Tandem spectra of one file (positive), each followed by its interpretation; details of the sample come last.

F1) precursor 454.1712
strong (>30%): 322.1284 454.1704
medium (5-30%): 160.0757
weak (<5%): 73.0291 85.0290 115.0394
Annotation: Ion C21H28NO10+, likely [M+H]+ of C21H27NO10; structure open. Observed at 1.9 min.
Structure candidates for C21H27NO10 [M+H]+, most likely first: OC1COC(OCC2OC(OCc3ccc4ccccc4n3)C(O)C(O)C2O)C(O)C1O (in silico) (0.14); OC1COC(OCC2OC(OCc3ccc4cccnc4c3)C(O)C(O)C2O)C(O)C1O (in silico) (0.04); other (0.82)
Peaks: 73.0291: C3H5O2+; 160.0757: C10H10NO+; 322.1284: C16H20NO6+; 454.1704: precursor

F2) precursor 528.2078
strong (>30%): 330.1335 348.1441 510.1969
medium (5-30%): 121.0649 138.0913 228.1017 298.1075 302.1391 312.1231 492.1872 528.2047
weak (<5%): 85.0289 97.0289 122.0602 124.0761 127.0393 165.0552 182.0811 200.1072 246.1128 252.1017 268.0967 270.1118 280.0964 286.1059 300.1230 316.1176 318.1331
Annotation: Ion C24H34NO12+, likely [M+H]+ of C24H33NO12; structure open. Observed at 2.0 min.
Peaks: 85.0289: C4H5O2+; 121.0649: C8H9O+; 138.0913: C8H12NO+; 228.1017: C14H14NO2+; 246.1128: C14H16NO3+; 302.1391: C17H20NO4+; 316.1176: C17H18NO5+; 330.1335: C18H20NO5+; 348.1441: C18H22NO6+; 492.1872: C24H30NO10+ (2 H2O lost); 510.1969: C24H32NO11+ (H2O lost); 528.2047: precursor

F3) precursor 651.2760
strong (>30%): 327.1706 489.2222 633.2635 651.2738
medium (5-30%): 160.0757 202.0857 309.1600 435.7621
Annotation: Ion C31H43N2O13+, likely [M+H]+ of C31H42N2O13; structure open. Observed at 2.0 min.
Peaks: 160.0757: C10H10NO+; 202.0857: C12H12NO2+; 309.1600: C19H21N2O2+; 327.1706: C19H23N2O3+; 489.2222: C25H33N2O8+; 651.2738: precursor

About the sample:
Species: Phyla scaberrima
Mass spectrometer: Orbitrap Fusion
Study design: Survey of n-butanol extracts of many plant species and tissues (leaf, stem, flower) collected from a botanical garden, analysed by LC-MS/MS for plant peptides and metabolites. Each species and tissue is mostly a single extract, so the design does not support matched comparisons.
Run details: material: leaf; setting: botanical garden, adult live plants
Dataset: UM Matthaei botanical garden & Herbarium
Keywords: Plant peptides
